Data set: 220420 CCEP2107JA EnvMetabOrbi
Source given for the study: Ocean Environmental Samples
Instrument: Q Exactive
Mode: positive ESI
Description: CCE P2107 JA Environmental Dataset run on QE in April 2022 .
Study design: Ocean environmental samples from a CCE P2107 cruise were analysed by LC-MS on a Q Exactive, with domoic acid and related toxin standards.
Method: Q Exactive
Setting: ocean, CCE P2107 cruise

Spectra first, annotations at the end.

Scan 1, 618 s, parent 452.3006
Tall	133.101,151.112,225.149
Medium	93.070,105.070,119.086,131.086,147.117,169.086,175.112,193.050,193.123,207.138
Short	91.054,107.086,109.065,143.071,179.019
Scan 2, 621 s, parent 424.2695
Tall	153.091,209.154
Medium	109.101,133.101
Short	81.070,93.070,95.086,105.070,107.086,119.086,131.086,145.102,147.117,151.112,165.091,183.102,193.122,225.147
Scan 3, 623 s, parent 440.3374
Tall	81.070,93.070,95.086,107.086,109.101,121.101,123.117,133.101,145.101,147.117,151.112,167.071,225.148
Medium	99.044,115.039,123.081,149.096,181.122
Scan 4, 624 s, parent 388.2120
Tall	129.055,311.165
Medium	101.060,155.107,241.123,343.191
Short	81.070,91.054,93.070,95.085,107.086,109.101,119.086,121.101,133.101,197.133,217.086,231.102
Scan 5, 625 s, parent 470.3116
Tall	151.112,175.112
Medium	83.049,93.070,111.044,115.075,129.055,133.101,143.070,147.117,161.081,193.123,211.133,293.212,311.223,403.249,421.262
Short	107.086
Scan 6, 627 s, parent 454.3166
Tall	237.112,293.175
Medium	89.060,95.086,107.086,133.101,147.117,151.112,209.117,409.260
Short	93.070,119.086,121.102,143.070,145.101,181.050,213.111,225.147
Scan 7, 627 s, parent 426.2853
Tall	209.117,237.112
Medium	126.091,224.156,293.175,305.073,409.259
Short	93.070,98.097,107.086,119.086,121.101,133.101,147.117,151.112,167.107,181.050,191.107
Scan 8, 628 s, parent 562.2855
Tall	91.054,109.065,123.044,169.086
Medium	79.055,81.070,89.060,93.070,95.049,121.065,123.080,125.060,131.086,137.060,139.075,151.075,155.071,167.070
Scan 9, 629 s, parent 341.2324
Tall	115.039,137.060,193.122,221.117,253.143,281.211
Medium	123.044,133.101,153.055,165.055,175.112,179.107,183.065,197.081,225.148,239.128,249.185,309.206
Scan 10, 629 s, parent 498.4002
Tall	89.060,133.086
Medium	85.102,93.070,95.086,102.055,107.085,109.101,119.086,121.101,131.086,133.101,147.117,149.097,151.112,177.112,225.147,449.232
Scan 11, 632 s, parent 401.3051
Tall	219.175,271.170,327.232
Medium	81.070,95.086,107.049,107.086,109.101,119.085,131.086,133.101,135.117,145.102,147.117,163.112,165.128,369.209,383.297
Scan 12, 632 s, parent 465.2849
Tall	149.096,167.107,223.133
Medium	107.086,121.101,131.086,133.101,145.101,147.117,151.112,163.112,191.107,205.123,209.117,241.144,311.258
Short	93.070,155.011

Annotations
1 (452.3006): C25H42NO6+; most likely C25H38O6 as [M+NH4]+. No structure assigned. (p = 0.98).
Assigned peaks: m/z 225.149 C13H21O3+ | m/z 207.138 C13H19O2+ | m/z 193.123 C12H17O2+ | m/z 193.050 C10H9O4+ | m/z 175.112 C12H15O+ | m/z 169.086 C9H13O3+ | m/z 151.112 C10H15O+ | m/z 147.117 C11H15+ | m/z 143.071 C7H11O3+ | m/z 133.101 C10H13+ | m/z 131.086 C10H11+ | m/z 119.086 C9H11+ | m/z 109.065 C7H9O+ | m/z 107.086 C8H11+ | m/z 105.070 C8H9+ | m/z 93.070 C7H9+ | m/z 91.054 C7H7+
2 (424.2695): Ion formula C23H38NO6+; adduct and structure open.
Assigned peaks: m/z 209.154 C13H21O2+ | m/z 193.122 C12H17O2+ | m/z 183.102 C10H15O3+ | m/z 165.091 C10H13O2+ | m/z 153.091 C9H13O2+ | m/z 151.112 C10H15O+ | m/z 147.117 C11H15+ | m/z 145.102 C11H13+ | m/z 133.101 C10H13+ | m/z 131.086 C10H11+ | m/z 119.086 C9H11+ | m/z 109.101 C8H13+ | m/z 107.086 C8H11+ | m/z 105.070 C8H9+ | m/z 95.086 C7H11+ | m/z 93.070 C7H9+ | m/z 81.070 C6H9+
3 (440.3374): Best ion formula, uncertain: C25H46NO5+. (p = 0.88).
Assigned peaks: m/z 225.148 C13H21O3+ | m/z 181.122 C11H17O2+ | m/z 167.071 C9H11O3+ | m/z 151.112 C10H15O+ | m/z 149.096 C10H13O+ | m/z 147.117 C11H15+ | m/z 145.101 C11H13+ | m/z 133.101 C10H13+ | m/z 123.117 C9H15+ | m/z 123.081 C8H11O+ | m/z 121.101 C9H13+ | m/z 115.039 C5H7O3+ | m/z 109.101 C8H13+ | m/z 107.086 C8H11+ | m/z 99.044 C5H7O2+ | m/z 95.086 C7H11+ | m/z 93.070 C7H9+ | m/z 81.070 C6H9+
4 (388.2120): Best ion formula, uncertain: C22H30NO5+.
Assigned peaks: m/z 343.191 C21H27O4+ loss of CH3NO | m/z 311.165 C20H23O3+ loss of C2H7NO2 | m/z 241.123 C16H17O2+ loss of C6H13NO3 | m/z 231.102 C14H15O3+ loss of C8H15NO2 | m/z 217.086 C13H13O3+ loss of C9H17NO2 | m/z 197.133 C15H17+ loss of C7H13NO5 | m/z 155.107 C9H15O2+ | m/z 133.101 C10H13+ | m/z 129.055 C6H9O3+ | m/z 121.101 C9H13+ | m/z 119.086 C9H11+ | m/z 109.101 C8H13+ | m/z 107.086 C8H11+ | m/z 101.060 C5H9O2+ | m/z 95.085 C7H11+ | m/z 93.070 C7H9+ | m/z 91.054 C7H7+ | m/z 81.070 C6H9+
5 (470.3116): C25H44NO7+; most likely C25H40O7 as [M+NH4]+. No structure assigned.
Assigned peaks: m/z 403.249 C24H35O5+ loss of CH9NO2 | m/z 311.223 C18H31O4+ loss of C7H13NO3 | m/z 293.212 C18H29O3+ loss of C7H15NO4 | m/z 211.133 C12H19O3+ | m/z 193.123 C12H17O2+ | m/z 175.112 C12H15O+ | m/z 161.081 C7H13O4+ | m/z 151.112 C10H15O+ | m/z 147.117 C11H15+ | m/z 143.070 C7H11O3+ | m/z 133.101 C10H13+ | m/z 129.055 C6H9O3+ | m/z 115.075 C6H11O2+ | m/z 111.044 C6H7O2+ | m/z 107.086 C8H11+ | m/z 93.070 C7H9+ | m/z 83.049 C5H7O+
6 (454.3166): C25H44NO6+; most likely C25H40O6 as [M+NH4]+. No structure assigned. (p = 0.91).
Assigned peaks: m/z 409.260 C23H37O6+ loss of C2H7N | m/z 293.175 C17H25O4+ loss of C8H19NO2 | m/z 237.112 C13H17O4+ | m/z 209.117 C12H17O3+ | m/z 181.050 C9H9O4+ | m/z 151.112 C10H15O+ | m/z 147.117 C11H15+ | m/z 145.101 C11H13+ | m/z 143.070 C7H11O3+ | m/z 133.101 C10H13+ | m/z 121.102 C9H13+ | m/z 119.086 C9H11+ | m/z 107.086 C8H11+ | m/z 95.086 C7H11+ | m/z 93.070 C7H9+
7 (426.2853): Ion formula C23H40NO6+; adduct and structure open.
Assigned peaks: m/z 409.259 C23H37O6+ loss of NH3 | m/z 293.175 C17H25O4+ loss of C6H15NO2 | m/z 237.112 C13H17O4+ loss of C10H23NO2 | m/z 224.156 C17H20+• | m/z 209.117 C12H17O3+ | m/z 191.107 C12H15O2+ | m/z 181.050 C9H9O4+ | m/z 167.107 C10H15O2+ | m/z 151.112 C10H15O+ | m/z 147.117 C11H15+ | m/z 133.101 C10H13+ | m/z 121.101 C9H13+ | m/z 119.086 C9H11+ | m/z 107.086 C8H11+ | m/z 93.070 C7H9+
8 (562.2855): Ion formula C26H44NO12+; adduct and structure open. (p = 0.99).
Assigned peaks: m/z 169.086 C9H13O3+ | m/z 167.070 C9H11O3+ | m/z 155.071 C8H11O3+ | m/z 151.075 C9H11O2+ | m/z 139.075 C8H11O2+ | m/z 137.060 C8H9O2+ | m/z 131.086 C10H11+ | m/z 125.060 C7H9O2+ | m/z 123.080 C8H11O+ | m/z 123.044 C7H7O2+ | m/z 121.065 C8H9O+ | m/z 109.065 C7H9O+ | m/z 95.049 C6H7O+ | m/z 93.070 C7H9+ | m/z 91.054 C7H7+ | m/z 89.060 C4H9O2+ | m/z 81.070 C6H9+ | m/z 79.055 C6H7+
9 (341.2324): C19H33O5+; most likely C19H32O5 as [M+H]+. No structure assigned.
Assigned peaks: m/z 309.206 C18H29O4+ loss of CH4O | m/z 281.211 C17H29O3+ loss of C2H4O2 | m/z 253.143 C14H21O4+ loss of C5H12O | m/z 249.185 C16H25O2+ loss of C3H8O3 | m/z 239.128 C13H19O4+ loss of C6H14O | m/z 225.148 C13H21O3+ loss of C6H12O2 | m/z 197.081 C10H13O4+ loss of C9H20O | m/z 193.122 C12H17O2+ loss of C7H16O3 | m/z 183.065 C9H11O4+ loss of C10H22O | m/z 179.107 C11H15O2+ loss of C8H18O3 | m/z 175.112 C12H15O+ loss of C7H18O4 | m/z 165.055 C9H9O3+ loss of C10H24O2 | m/z 153.055 C8H9O3+ loss of C11H24O2 | m/z 137.060 C8H9O2+ | m/z 133.101 C10H13+ | m/z 123.044 C7H7O2+ | m/z 115.039 C5H7O3+
10 (498.4002): Ion formula C25H56NO8+; adduct and structure open. (p = 1.00).
Assigned peaks: m/z 177.112 C8H17O4+ | m/z 151.112 C10H15O+ | m/z 149.097 C10H13O+ | m/z 147.117 C11H15+ | m/z 133.101 C10H13+ | m/z 133.086 C6H13O3+ | m/z 131.086 C10H11+ | m/z 121.101 C9H13+ | m/z 119.086 C9H11+ | m/z 109.101 C8H13+ | m/z 107.085 C8H11+ | m/z 95.086 C7H11+ | m/z 93.070 C7H9+ | m/z 89.060 C4H9O2+ | m/z 85.102 C6H13+
11 (401.3051): Ion formula C26H41O3+; adduct and structure open. Likely class: Benzene and substituted derivatives.
Assigned peaks: m/z 327.232 C22H31O2+ loss of C4H10O | m/z 271.170 C18H23O2+ loss of C8H18O | m/z 219.175 C15H23O+ loss of C11H18O2 | m/z 165.128 C11H17O+ | m/z 163.112 C11H15O+ | m/z 147.117 C11H15+ | m/z 145.102 C11H13+ | m/z 135.117 C10H15+ | m/z 133.101 C10H13+ | m/z 131.086 C10H11+ | m/z 119.085 C9H11+ | m/z 109.101 C8H13+ | m/z 107.086 C8H11+ | m/z 107.049 C7H7O+ | m/z 95.086 C7H11+ | m/z 81.070 C6H9+
12 (465.2849): Ion formula C26H41O7+; adduct and structure open.
Assigned peaks: m/z 311.258 C19H35O3+ loss of C7H6O4 | m/z 241.144 C13H21O4+ | m/z 223.133 C13H19O3+ | m/z 209.117 C12H17O3+ | m/z 205.123 C13H17O2+ | m/z 191.107 C12H15O2+ | m/z 167.107 C10H15O2+ | m/z 163.112 C11H15O+ | m/z 151.112 C10H15O+ | m/z 149.096 C10H13O+ | m/z 147.117 C11H15+ | m/z 145.101 C11H13+ | m/z 133.101 C10H13+ | m/z 131.086 C10H11+ | m/z 121.101 C9H13+ | m/z 107.086 C8H11+ | m/z 93.070 C7H9+
